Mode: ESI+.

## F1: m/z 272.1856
109.1012 66 C8H13+ (loss of C6H13NO4); 137.0963 31; 139.0752 52 C8H11O2+ (loss of C6H15NO2); 149.1329 41 C11H17+ (loss of C3H9NO4); 151.1483 48 C11H19+ (loss of C3H7NO4); 167.1427 33; 193.1588 34; 195.1380 999 C12H19O2+ (loss of C2H7NO2); 196.1413 141; 255.1590 621 C14H23O4+ (loss of NH3); 256.1626 123
ID: Ion formula C14H26NO4+; adduct and structure open. Estimated probability 1.00. Retention time: 195 s.

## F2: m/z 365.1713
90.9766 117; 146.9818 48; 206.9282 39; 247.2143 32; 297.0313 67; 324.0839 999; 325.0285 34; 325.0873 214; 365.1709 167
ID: Not annotated. Retention time: 192 s.

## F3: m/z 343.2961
89.0597 66; 105.0336 117 C7H5O+; 133.0859 51; 163.0754 211 C10H11O2+ (loss of C9H28N2O); 164.0786 31; 240.2322 999 C15H30NO+ (loss of C4H9NO2); 241.2357 182
ID: Ion formula C19H39N2O3+; adduct and structure open. Class: Carboxylic acids and derivatives. Estimated probability 1.00. Retention time: 195 s.

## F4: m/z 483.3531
57.0340 65 C3H5O+; 59.0496 999 C3H7O+; 117.0911 381 C6H13O2+; 175.1326 76 C9H19O3+; 291.1478 118; 292.1555 30; 323.1385 112
ID: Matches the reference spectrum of PPG (8). Formula C24H50O9, ion [M+H]+, structure CC(O)COC(C)COC(C)COC(C)COC(C)COC(C)COC(C)COC(C)CO. Belongs to Organic oxygen compounds > Organooxygen compounds. Retention time: 187 s.

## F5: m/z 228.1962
55.0547 210 C4H7+ (loss of C9H19NO2); 67.0545 281 C5H7+ (loss of C8H19NO2); 69.0704 219 C5H9+ (loss of C8H17NO2); 81.0702 404 C6H9+ (loss of C7H17NO2); 83.0858 474 C6H11+ (loss of C7H15NO2); 84.9598 231; 90.9767 492; 93.0698 99 C7H9+ (loss of C6H17NO2); 95.0856 999 C7H11+ (loss of C6H15NO2); 97.0651 96 C6H9O+ (loss of C7H17NO); 97.1013 284 C7H13+ (loss of C6H13NO2); 105.0698 61 C8H9+ (loss of C5H17NO2); 107.0852 110 C8H11+ (loss of C5H15NO2); 109.1013 563 C8H13+ (loss of C5H13NO2); 119.0854 198 C9H11+ (loss of C4H15NO2); 119.9751 112; 123.0808 65 C8H11O+ (loss of C5H15NO); 123.1168 107 C9H15+ (loss of C4H11NO2); 128.9508 163; 133.1011 171 C10H13+ (loss of C3H13NO2); 137.0961 101; 147.1172 108 C11H15+ (loss of C2H11NO2); 149.0601 121; 159.0077 169; 162.0075 118; 163.9403 362; 163.9649 132; 175.1482 732 C13H19+ (loss of 2 H2O + NH3); 176.1517 114; 177.0181 135; 181.9504 202; 186.9564 199; 187.0020 202; 193.1591 306 C13H21O+ (loss of H2O + NH3); 211.1696 108 C13H23O2+ (loss of NH3); 228.1957 152 C13H26NO2+ precursor
ID: The ion is best explained as C13H26NO2+. Retention time: 187 s.

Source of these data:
Organism or sample type: Homo sapiens
MS platform: Q Exactive
Run type: standard
Extract: ethanol-water (9:1)
Method: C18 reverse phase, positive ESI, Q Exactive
